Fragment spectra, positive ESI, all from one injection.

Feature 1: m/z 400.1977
strong (>30%): 99.081 [C6H11O+] 117.055 [C5H9O3+] 365.162
medium (5-30%): 89.060 [C4H9O2+] 161.082 [C7H13O4+] 187.133 [C10H19O3+] 319.156 347.152 383.172 383.229
Identity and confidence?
C19H30NO8+; most likely C19H26O8 as [M+NH4]+. No structure assigned. Elutes at 320 s.

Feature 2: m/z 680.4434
strong (>30%): 89.060 [C4H9O2+] 133.086 [C6H13O3+]
medium (5-30%): 81.070 [C6H9+] 87.044 [C4H7O2+] 99.044 [C5H7O2+] 99.081 [C6H11O+] 143.107 [C8H15O2+] 177.113 [C8H17O4+] 209.202 210.205
Which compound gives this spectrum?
C30H66NO15+; most likely C30H62O15 as [M+NH4]+. No structure assigned. Likely class: Organooxygen compounds. Elutes at 343 s.
Structure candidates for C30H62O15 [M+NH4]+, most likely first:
- CCC(COCCOCCOCCOCCO)(COCCOCCOCCOCCO)COCCOCCOCCOCCO (in silico) (10%)
- OCCOCCOCCOCCOCCOCCOCCCCOCCOCCOCCOCCOCCOCCOCCO (4%)
- other (86%)

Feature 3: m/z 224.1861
strong (>30%): 131.107 [C7H15O2+ (loss of C3H11NO2)] 207.159 [C10H23O4+ (loss of NH3)]
medium (5-30%): 117.091 [C6H13O2+ (loss of C4H13NO2)]
What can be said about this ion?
C10H26NO4+; most likely C10H22O4 as [M+NH4]+. No structure assigned. Elutes at 278 s.
Structure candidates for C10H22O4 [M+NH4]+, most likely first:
- COCC(C)OCC(C)OCC(C)O (8%)
- 3-[3-(3-methoxypropoxy)propoxy]propan-1-ol, COCCCOCCCOCCCO (7%)
- 1-[1-(2-methoxypropoxy)propan-2-yloxy]propan-2-ol, COC(C)COCC(C)OCC(C)O (7%)
- 1-[2-(2-methoxypropoxy)propoxy]propan-2-ol, COC(C)COC(C)COCC(C)O (3%)
- other (75%)

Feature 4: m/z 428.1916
strong (>30%): 157.086 [C8H13O3+] 301.143 [C18H21O4+ (loss of C2H9NO5)] 315.123 [C18H19O5+ (loss of C2H11NO4)] 329.138 [C19H21O5+ (loss of CH9NO4)] 347.149 [C19H23O6+ (loss of CH7NO3)] 357.133 [C20H21O6+ (loss of H9NO3)] 375.145 [C20H23O7+ (loss of 2 H2O + NH3)] 393.156 [C20H25O8+ (loss of H2O + NH3)] 411.169 428.192 [precursor]
Annotation?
C20H30NO9+; most likely C20H26O9 as [M+NH4]+. No structure assigned. Elutes at 289 s.

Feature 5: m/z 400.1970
strong (>30%): 81.070 [C6H9+] 89.060 [C4H9O2+] 99.081 [C6H11O+] 133.086 [C6H13O3+] 177.112 [C8H17O4+] 365.162 383.230
medium (5-30%): 117.055 [C5H9O3+] 171.102 [C9H15O3+] 347.151
Annotation?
C19H30NO8+; most likely C19H26O8 as [M+NH4]+. No structure assigned. Elutes at 327 s.

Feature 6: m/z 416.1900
strong (>30%): 89.060 [C4H9O2+] 133.086 [C6H13O3+] 317.139 [C18H21O5+ (loss of CH9NO4)] 335.112 [C17H19O7+ (loss of C2H11NO2)] 335.150 [C18H23O6+ (loss of CH7NO3)] 353.123 [C17H21O8+ (loss of C2H9NO)] 363.145 [C19H23O7+ (loss of 2 H2O + NH3)] 381.111 381.158 416.195 [precursor]
Identity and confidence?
C19H30NO9+; most likely C19H26O9 as [M+NH4]+. No structure assigned. Elutes at 266 s.

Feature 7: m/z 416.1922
strong (>30%): 117.055 [C5H9O3+] 275.128 [C16H19O4+ (loss of C3H11NO5)] 303.123 [C17H19O5+ (loss of C2H11NO4)] 317.139 [C18H21O5+ (loss of CH9NO4)] 321.134 [C17H21O6+ (loss of C2H9NO3)] 335.149 [C18H23O6+ (loss of CH7NO3)] 353.160 [C18H25O7+ (loss of CH5NO2)] 363.145 [C19H23O7+ (loss of 2 H2O + NH3)] 381.155 [C19H25O8+ (loss of H2O + NH3)]
medium (5-30%): 349.129 [C18H21O7+ (loss of CH9NO2)]
What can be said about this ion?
C19H30NO9+; most likely C19H26O9 as [M+NH4]+. No structure assigned. Elutes at 314 s.

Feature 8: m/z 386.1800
strong (>30%): 259.133 [C16H19O3+ (loss of C2H9NO5)] 287.128 [C17H19O4+ (loss of CH9NO4)] 291.123 [C16H19O5+ (loss of C2H9NO3)] 305.139 [C17H21O5+ (loss of CH7NO3)] 323.150 [C17H23O6+ (loss of CH5NO2)] 333.134 [C18H21O6+ (loss of 2 H2O + NH3)] 351.144 [C18H23O7+ (loss of H2O + NH3)] 369.155 [C18H25O8+ (loss of NH3)]
medium (5-30%): 273.113 [C16H17O4+ (loss of C2H11NO4)] 333.170
Which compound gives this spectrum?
C18H28NO8+; most likely C18H24O8 as [M+NH4]+. No structure assigned. Elutes at 322 s.

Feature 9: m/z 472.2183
strong (>30%): 99.044 [C5H7O2+] 117.055 [C5H9O3+] 229.144 [C12H21O4+] 359.149 [C20H23O6+ (loss of C2H11NO4)] 373.164 377.162 391.180 405.157 419.171 [C22H27O8+ (loss of 2 H2O + NH3)] 437.184
Annotation?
C22H34NO10+; most likely C22H30O10 as [M+NH4]+. No structure assigned. Elutes at 344 s.

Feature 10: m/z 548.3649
strong (>30%): 89.060 [C4H9O2+] 99.081 [C6H11O+] 133.086 [C6H13O3+]
medium (5-30%): 81.070 [C6H9+] 87.044 [C4H7O2+] 143.107 [C8H15O2+] 177.112 [C8H17O4+] 187.133 [C10H19O3+] 327.201 [C14H31O8+] 531.338 [C24H51O12+ (loss of NH3)]
Best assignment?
C24H54NO12+; most likely C24H50O12 as [M+NH4]+. No structure assigned. Likely class: Organooxygen compounds. Elutes at 309 s.

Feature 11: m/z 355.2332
strong (>30%): 89.060 [C4H9O2+] 99.081 [C6H11O+] 133.086 [C6H13O3+]
medium (5-30%): 81.070 [C6H9+] 87.044 [C4H7O2+] 107.070 [C4H11O3+] 143.107 [C8H15O2+] 151.097 [C6H15O4+] 187.133 [C10H19O3+ (loss of C6H16O5)] 355.235 [precursor]
What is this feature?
C16H35O8+; most likely C16H34O8 as [M+H]+. No structure assigned. Likely class: Organooxygen compounds. Elutes at 265 s.
Structure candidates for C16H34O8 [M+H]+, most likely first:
- CCC(CO)(COCCOCCO)COCCOCCOCCO (in silico) (15%)
- other (85%)

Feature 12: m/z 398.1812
strong (>30%): 299.128 [C18H19O4+ (loss of CH9NO4)] 317.139 [C18H21O5+ (loss of CH7NO3)] 335.150 [C18H23O6+ (loss of CH5NO2)] 345.133 [C19H21O6+ (loss of 2 H2O + NH3)] 363.144 [C19H23O7+ (loss of H2O + NH3)] 363.182 381.155 [C19H25O8+ (loss of NH3)]
medium (5-30%): 271.133 [C17H19O3+ (loss of C2H9NO5)] 289.144 [C17H21O4+ (loss of C2H7NO4)] 345.171
Best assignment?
The ion is C19H28NO8+. Elutes at 286 s.

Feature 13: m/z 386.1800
strong (>30%): 277.143 [C16H21O4+ (loss of C2H7NO4)] 287.128 [C17H19O4+ (loss of CH9NO4)] 291.123 [C16H19O5+ (loss of C2H9NO3)] 305.138 [C17H21O5+ (loss of CH7NO3)] 323.149 [C17H23O6+ (loss of CH5NO2)] 333.133 [C18H21O6+ (loss of 2 H2O + NH3)] 333.170 351.144 [C18H23O7+ (loss of H2O + NH3)] 369.153
medium (5-30%): 245.117 [C15H17O3+ (loss of C3H11NO5)]
Identity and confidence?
C18H28NO8+; most likely C18H24O8 as [M+NH4]+. No structure assigned. Elutes at 328 s.

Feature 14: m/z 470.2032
strong (>30%): 139.075 [C8H11O2+] 311.127 329.138 [C19H21O5+ (loss of C3H11NO5)] 357.134 [C20H21O6+ (loss of C2H11NO4)] 371.147 389.159 [C21H25O7+ (loss of CH7NO3)] 407.174 417.151 435.166 [C22H27O9+ (loss of H2O + NH3)] 453.175 [C22H29O10+ (loss of NH3)]
Identity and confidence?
C22H32NO10+; most likely C22H28O10 as [M+NH4]+. No structure assigned. Elutes at 306 s.

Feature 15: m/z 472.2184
strong (>30%): 87.044 [C4H7O2+] 99.044 [C5H7O2+] 359.149 [C20H23O6+ (loss of C2H11NO4)] 373.165 [C21H25O6+ (loss of CH9NO4)] 377.164 387.146 391.181 405.155 [C21H25O8+ (loss of CH9NO2)] 419.170 [C22H27O8+ (loss of 2 H2O + NH3)] 437.187
Identity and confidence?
The ion is C22H34NO10+. Elutes at 337 s.

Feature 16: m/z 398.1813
strong (>30%): 271.133 [C17H19O3+ (loss of C2H9NO5)] 289.143 [C17H21O4+ (loss of C2H7NO4)] 317.138 [C18H21O5+ (loss of CH7NO3)] 317.175 335.149 [C18H23O6+ (loss of CH5NO2)] 345.133 [C19H21O6+ (loss of 2 H2O + NH3)] 345.170 363.144 [C19H23O7+ (loss of H2O + NH3)] 363.181 381.153
Best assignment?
C19H28NO8+; most likely C19H24O8 as [M+NH4]+. No structure assigned. Elutes at 330 s.

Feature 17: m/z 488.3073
strong (>30%): 81.070 [C6H9+] 89.060 [C4H9O2+] 99.081 [C6H11O+] 117.055 [C5H9O3+] 133.086 [C6H13O3+] 143.107 [C8H15O2+]
medium (5-30%): 87.044 [C4H7O2+] 171.102 [C9H15O3+] 177.113 [C8H17O4+] 187.133 [C10H19O3+]
Annotation?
C21H46NO11+; most likely C21H42O11 as [M+NH4]+. No structure assigned. Elutes at 351 s.

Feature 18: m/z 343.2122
strong (>30%): 107.086 [C8H11+] 139.076 [C8H11O2+] 149.096 [C10H13O+ (loss of C8H18O5)] 179.107 [C11H15O2+ (loss of C7H16O4)] 205.123 217.159 [C15H21O+ (loss of C3H10O5)] 245.154 [C16H21O2+ (loss of C2H10O4)] 263.164 [C16H23O3+ (loss of C2H8O3)] 289.180 [C18H25O3+ (loss of 3 H2O)] 307.190
Which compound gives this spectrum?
C18H31O6+; most likely C18H30O6 as [M+H]+. No structure assigned. Elutes at 326 s.

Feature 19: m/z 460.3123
strong (>30%): 89.060 [C4H9O2+] 99.081 [C6H11O+] 133.086 [C6H13O3+] 443.285 [C20H43O10+ (loss of NH3)]
medium (5-30%): 81.070 [C6H9+] 87.044 [C4H7O2+] 143.107 [C8H15O2+] 177.112 [C8H17O4+] 195.123 [C8H19O5+] 231.159 [C12H23O4+]
Best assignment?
C20H46NO10+; most likely C20H42O10 as [M+NH4]+. No structure assigned. Elutes at 294 s.

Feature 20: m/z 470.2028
strong (>30%): 283.133 329.139 [C19H21O5+ (loss of C3H11NO5)] 343.155 [C20H23O5+ (loss of C2H9NO5)] 371.149 [C21H23O6+ (loss of CH9NO4)] 375.146 389.160 [C21H25O7+ (loss of CH7NO3)] 417.149 417.195 435.167 [C22H27O9+ (loss of H2O + NH3)] 453.173
Annotation?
C22H32NO10+; most likely C22H28O10 as [M+NH4]+. No structure assigned. Elutes at 312 s.

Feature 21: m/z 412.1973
strong (>30%): 313.143 [C19H21O4+ (loss of CH9NO4)] 331.154 [C19H23O5+ (loss of CH7NO3)] 349.166 [C19H25O6+ (loss of CH5NO2)] 359.149 [C20H23O6+ (loss of 2 H2O + NH3)] 377.121 377.160 [C20H25O7+ (loss of H2O + NH3)] 395.174
medium (5-30%): 299.128 [C18H19O4+ (loss of C2H11NO4)] 317.139 [C18H21O5+ (loss of C2H9NO3)] 331.117 [C18H19O6+ (loss of C2H11NO2)]
What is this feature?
C20H30NO8+; most likely C20H26O8 as [M+NH4]+. No structure assigned. Elutes at 314 s.

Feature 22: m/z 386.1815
strong (>30%): 259.133 [C16H19O3+ (loss of C2H9NO5)] 287.128 [C17H19O4+ (loss of CH9NO4)] 291.123 [C16H19O5+ (loss of C2H9NO3)] 305.138 [C17H21O5+ (loss of CH7NO3)] 323.149 [C17H23O6+ (loss of CH5NO2)] 333.133 [C18H21O6+ (loss of 2 H2O + NH3)] 333.170 351.144 [C18H23O7+ (loss of H2O + NH3)] 369.155 [C18H25O8+ (loss of NH3)]
medium (5-30%): 273.113 [C16H17O4+ (loss of C2H11NO4)]
What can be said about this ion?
C18H28NO8+; most likely C18H24O8 as [M+NH4]+. No structure assigned. Elutes at 310 s.

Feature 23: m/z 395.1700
strong (>30%): 89.060 [C4H9O2+] 133.086 [C6H13O3+] 271.133 [C17H19O3+ (loss of C3H8O5)] 299.128 [C18H19O4+ (loss of C2H8O4)] 313.143 [C19H21O4+ (loss of CH6O4)] 317.139 [C18H21O5+ (loss of C2H6O3)] 331.155 [C19H23O5+ (loss of CH2O2 + H2O)] 359.149 [C20H23O6+ (loss of 2 H2O)] 377.161 395.170 [precursor]
Annotation?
C20H27O8+; most likely C20H26O8 as [M+H]+. No structure assigned. Elutes at 350 s.

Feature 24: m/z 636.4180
strong (>30%): 89.060 [C4H9O2+] 99.081 [C6H11O+] 133.086 [C6H13O3+]
medium (5-30%): 81.070 [C6H9+] 87.044 [C4H7O2+] 177.112 [C8H17O4+] 187.133 [C10H19O3+] 619.392 [C28H59O14+ (loss of NH3)]
weak (<5%): 107.070 [C4H11O3+] 143.107 [C8H15O2+]
What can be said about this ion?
C28H62NO14+; most likely C28H58O14 as [M+NH4]+. No structure assigned. Elutes at 325 s.

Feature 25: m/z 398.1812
strong (>30%): 299.128 [C18H19O4+ (loss of CH9NO4)] 303.123 [C17H19O5+ (loss of C2H9NO3)] 317.139 [C18H21O5+ (loss of CH7NO3)] 317.175 335.149 [C18H23O6+ (loss of CH5NO2)] 345.133 [C19H21O6+ (loss of 2 H2O + NH3)] 345.170 363.144 [C19H23O7+ (loss of H2O + NH3)] 363.182 381.152
Best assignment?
C19H28NO8+; most likely C19H24O8 as [M+NH4]+. No structure assigned. Elutes at 341 s.

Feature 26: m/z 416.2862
strong (>30%): 81.070 [C6H9+] 89.060 [C4H9O2+] 99.081 [C6H11O+] 133.086 [C6H13O3+] 143.107 [C8H15O2+] 399.259 [C18H39O9+ (loss of NH3)]
medium (5-30%): 87.044 [C4H7O2+] 187.133 [C10H19O3+] 363.144 381.156
Annotation?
C18H42NO9+; most likely C18H38O9 as [M+NH4]+. No structure assigned. Likely class: Organooxygen compounds. Elutes at 285 s.

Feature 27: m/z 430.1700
strong (>30%): 127.076 [C7H11O2+]
medium (5-30%): 89.060 [C4H9O2+] 129.091 [C7H13O2+] 133.086 [C6H13O3+] 157.086 [C8H13O3+] 177.112 [C8H17O4+] 201.112 [C10H17O4+] 263.149 [C12H23O6+ (loss of C7H5NO4)] 395.228 413.238
Best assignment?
C19H28NO10+; most likely C19H24O10 as [M+NH4]+. No structure assigned. Elutes at 270 s.

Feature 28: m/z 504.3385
strong (>30%): 89.060 [C4H9O2+] 99.081 [C6H11O+] 133.086 [C6H13O3+] 143.107 [C8H15O2+]
medium (5-30%): 81.070 [C6H9+] 87.044 [C4H7O2+] 177.112 [C8H17O4+] 187.133 [C10H19O3+] 239.149 [C10H23O6+] 487.312 [C22H47O11+ (loss of NH3)]
Identity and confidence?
C22H50NO11+; most likely C22H46O11 as [M+NH4]+. No structure assigned. Likely class: Organooxygen compounds. Elutes at 306 s.

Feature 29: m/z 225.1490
strong (>30%): 85.029 [C4H5O2+ (loss of C9H16O)] 123.117 [C9H15+ (loss of C4H6O3)] 207.138 [C13H19O2+ (loss of H2O)]
medium (5-30%): 99.044 [C5H7O2+ (loss of C8H14O)] 107.086 [C8H11+ (loss of C5H10O3)] 121.101 [C9H13+ (loss of C4H8O3)] 123.081 [C8H11O+ (loss of C5H10O2)] 151.076 [C9H11O2+ (loss of C4H10O)] 167.107 [C10H15O2+ (loss of C3H6O)] 225.149 [precursor]
What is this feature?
C13H21O3+; most likely C13H20O3 as [M+H]+. No structure assigned. Elutes at 312 s.

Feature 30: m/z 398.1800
strong (>30%): 229.123 [C15H17O2+ (loss of C4H11NO6)] 271.133 [C17H19O3+ (loss of C2H9NO5)] 289.143 [C17H21O4+ (loss of C2H7NO4)] 317.139 [C18H21O5+ (loss of CH7NO3)] 335.150 [C18H23O6+ (loss of CH5NO2)] 345.133 [C19H21O6+ (loss of 2 H2O + NH3)] 345.170 363.144 [C19H23O7+ (loss of H2O + NH3)] 363.182 381.153
Identity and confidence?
C19H28NO8+; most likely C19H24O8 as [M+NH4]+. No structure assigned. Elutes at 320 s.

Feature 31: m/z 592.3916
strong (>30%): 89.060 [C4H9O2+] 99.081 [C6H11O+] 133.086 [C6H13O3+]
medium (5-30%): 81.070 [C6H9+] 87.044 [C4H7O2+] 131.071 [C6H11O3+] 177.113 [C8H17O4+] 187.133 [C10H19O3+] 371.228 [C16H35O9+] 575.365 [C26H55O13+ (loss of NH3)]
What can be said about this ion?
C26H58NO13+; most likely C26H54O13 as [M+NH4]+. No structure assigned. Likely class: Organooxygen compounds. Elutes at 319 s.

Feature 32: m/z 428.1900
strong (>30%): 241.123 301.144 [C18H21O4+ (loss of C2H9NO5)] 315.123 [C18H19O5+ (loss of C2H11NO4)] 329.139 [C19H21O5+ (loss of CH9NO4)] 333.134 [C18H21O6+ (loss of C2H9NO3)] 347.150 [C19H23O6+ (loss of CH7NO3)] 365.161 [C19H25O7+ (loss of CH5NO2)] 375.144 [C20H23O7+ (loss of 2 H2O + NH3)] 393.155 [C20H25O8+ (loss of H2O + NH3)] 411.167
Identity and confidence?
C20H30NO9+; most likely C20H26O9 as [M+NH4]+. No structure assigned. Elutes at 311 s.

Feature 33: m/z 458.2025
strong (>30%): 117.055 [C5H9O3+] 127.076 [C7H11O2+] 157.086 [C8H13O3+] 345.133 [C19H21O6+ (loss of C2H11NO4)] 359.149 [C20H23O6+ (loss of CH9NO4)] 363.144 [C19H23O7+ (loss of C2H9NO3)] 377.160 [C20H25O7+ (loss of CH7NO3)] 405.151 423.166 [C21H27O9+ (loss of H2O + NH3)]
medium (5-30%): 391.139 [C20H23O8+ (loss of CH9NO2)]
Which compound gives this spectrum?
C21H32NO10+; most likely C21H28O10 as [M+NH4]+. No structure assigned. Elutes at 327 s.

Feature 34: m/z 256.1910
strong (>30%): 224.165 [C13H22NO2+ (loss of CH4O)] 256.191 [precursor]
medium (5-30%): 75.044 [C3H7O2+ (loss of C11H19NO)] 124.076 [C7H10NO+ (loss of C7H16O2)] 140.144 [C9H18N+ (loss of C5H8O3)] 192.139 [C12H18NO+ (loss of C2H8O2)]
weak (<5%): 124.113 224.092 238.104 239.128
Annotation?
C14H26NO3+; most likely C14H25NO3 as [M+H]+. No structure assigned. Elutes at 270 s.

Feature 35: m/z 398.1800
strong (>30%): 271.133 [C17H19O3+ (loss of C2H9NO5)] 317.139 [C18H21O5+ (loss of CH7NO3)] 335.149 [C18H23O6+ (loss of CH5NO2)] 345.133 [C19H21O6+ (loss of 2 H2O + NH3)] 345.171 363.144 [C19H23O7+ (loss of H2O + NH3)] 363.182 381.154 [C19H25O8+ (loss of NH3)]
medium (5-30%): 299.128 [C18H19O4+ (loss of CH9NO4)] 317.175
Annotation?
C19H28NO8+; most likely C19H24O8 as [M+NH4]+. No structure assigned. Elutes at 312 s.

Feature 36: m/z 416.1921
strong (>30%): 89.060 [C4H9O2+] 133.086 [C6H13O3+] 275.128 [C16H19O4+ (loss of C3H11NO5)] 303.123 [C17H19O5+ (loss of C2H11NO4)] 321.134 [C17H21O6+ (loss of C2H9NO3)] 335.149 [C18H23O6+ (loss of CH7NO3)] 349.128 [C18H21O7+ (loss of CH9NO2)] 353.160 [C18H25O7+ (loss of CH5NO2)] 363.143 [C19H23O7+ (loss of 2 H2O + NH3)] 381.152
Identity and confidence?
C19H30NO9+; most likely C19H26O9 as [M+NH4]+. No structure assigned. Elutes at 351 s.

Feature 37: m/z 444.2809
strong (>30%): 89.060 [C4H9O2+] 99.081 [C6H11O+] 117.055 [C5H9O3+] 133.086 [C6H13O3+]
medium (5-30%): 87.044 [C4H7O2+] 143.107 [C8H15O2+] 177.113 [C8H17O4+] 195.123 [C8H19O5+] 409.141 427.254 [C19H39O10+ (loss of NH3)]
Best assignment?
C19H42NO10+; most likely C19H38O10 as [M+NH4]+. No structure assigned. Elutes at 335 s.

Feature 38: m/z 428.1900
strong (>30%): 287.128 [C17H19O4+ (loss of C3H11NO5)] 315.123 [C18H19O5+ (loss of C2H11NO4)] 329.138 [C19H21O5+ (loss of CH9NO4)] 333.133 [C18H21O6+ (loss of C2H9NO3)] 347.149 [C19H23O6+ (loss of CH7NO3)] 361.128 [C19H21O7+ (loss of CH9NO2)] 365.160 [C19H25O7+ (loss of CH5NO2)] 375.144 [C20H23O7+ (loss of 2 H2O + NH3)] 393.154 [C20H25O8+ (loss of H2O + NH3)] 411.162
Which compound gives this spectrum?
C20H30NO9+; most likely C20H26O9 as [M+NH4]+. No structure assigned. Elutes at 338 s.

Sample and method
Source given for the study: environmental samples
Mass spectrometer: Q Exactive
Sample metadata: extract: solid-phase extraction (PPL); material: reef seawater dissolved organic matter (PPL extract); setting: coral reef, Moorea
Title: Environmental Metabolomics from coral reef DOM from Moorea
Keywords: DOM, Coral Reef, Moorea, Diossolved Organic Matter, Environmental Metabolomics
